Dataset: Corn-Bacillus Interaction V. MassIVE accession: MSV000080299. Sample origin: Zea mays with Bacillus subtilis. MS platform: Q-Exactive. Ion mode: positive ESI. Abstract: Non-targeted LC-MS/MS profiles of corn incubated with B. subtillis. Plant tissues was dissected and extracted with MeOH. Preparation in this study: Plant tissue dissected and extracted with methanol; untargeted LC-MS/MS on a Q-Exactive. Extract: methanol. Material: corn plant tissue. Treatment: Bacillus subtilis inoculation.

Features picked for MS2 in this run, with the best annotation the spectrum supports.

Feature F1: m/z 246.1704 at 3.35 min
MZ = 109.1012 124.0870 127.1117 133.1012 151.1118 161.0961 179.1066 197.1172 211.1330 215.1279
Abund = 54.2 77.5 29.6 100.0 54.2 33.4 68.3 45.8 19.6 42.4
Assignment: C12H24NO4+; most likely C12H20O4 as [M+NH4]+. No structure assigned.
Peak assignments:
  m/z 109.1012 C8H13+ loss of C4H11NO4
  m/z 127.1117 C8H15O+ loss of C4H9NO3
  m/z 133.1012 C10H13+ loss of C2H11NO4
  m/z 151.1118 C10H15O+ loss of C2H9NO3
  m/z 161.0961 C11H13O+ loss of CH11NO3
  m/z 179.1066 C11H15O2+ loss of CH9NO2
  m/z 197.1172 C11H17O3+ loss of CH7NO
  m/z 211.1330 C12H19O3+ loss of H2O + NH3
  m/z 215.1279 C11H19O4+ loss of CH5N

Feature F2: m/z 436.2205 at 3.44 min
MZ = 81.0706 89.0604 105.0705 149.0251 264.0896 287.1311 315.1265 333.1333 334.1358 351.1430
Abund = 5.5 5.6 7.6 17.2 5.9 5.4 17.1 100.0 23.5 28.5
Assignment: Ion formula C23H31N3NaO4+; adduct and structure open. Another ion of the same compound would help confirm this.
Peak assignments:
  m/z 81.0706 C6H9+
  m/z 105.0705 C8H9+
  m/z 333.1333 C19H20NNaO3+•
  m/z 351.1430 C19H22NNaO4+•

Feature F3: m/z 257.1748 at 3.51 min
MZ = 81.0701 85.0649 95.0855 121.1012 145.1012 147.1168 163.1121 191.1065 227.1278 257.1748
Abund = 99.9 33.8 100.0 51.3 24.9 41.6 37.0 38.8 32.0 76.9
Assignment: Ion formula C14H25O4+; adduct and structure open.
Peak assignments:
  m/z 81.0701 C6H9+ loss of C8H16O4
  m/z 85.0649 C5H9O+ loss of C9H16O3
  m/z 95.0855 C7H11+ loss of C7H14O4
  m/z 121.1012 C9H13+ loss of C5H12O4
  m/z 145.1012 C11H13+ loss of C3H12O4
  m/z 147.1168 C11H15+ loss of C3H10O4
  m/z 163.1121 C11H15O+ loss of C3H10O3
  m/z 191.1065 C12H15O2+ loss of C2H10O2
  m/z 227.1278 C12H19O4+ loss of C2H6
  m/z 257.1748 precursor

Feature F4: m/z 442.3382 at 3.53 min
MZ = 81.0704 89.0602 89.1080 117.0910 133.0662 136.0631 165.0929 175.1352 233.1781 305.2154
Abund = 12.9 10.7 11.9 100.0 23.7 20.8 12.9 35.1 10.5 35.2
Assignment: Ion formula C21H48NO8+; adduct and structure open. Another ion of the same compound would help confirm this.
Peak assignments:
  m/z 81.0704 C6H9+
  m/z 89.0602 C4H9O2+
  m/z 117.0910 C6H13O2+
  m/z 175.1352 C12H17N+•
  m/z 233.1781 C15H23NO+•

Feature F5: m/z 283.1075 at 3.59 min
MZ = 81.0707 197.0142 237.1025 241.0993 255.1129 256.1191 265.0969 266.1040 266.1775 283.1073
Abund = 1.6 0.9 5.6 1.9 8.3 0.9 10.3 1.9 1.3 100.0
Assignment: Ion formula C16H15N2O3+; adduct and structure open.
Peak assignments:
  m/z 81.0707 C6H9+
  m/z 237.1025 C15H13N2O+ loss of CH2O2
  m/z 255.1129 C15H15N2O2+ loss of CO
  m/z 265.0969 C16H13N2O2+ loss of H2O
  m/z 266.1040 C16H14N2O2+•
  m/z 283.1073 precursor
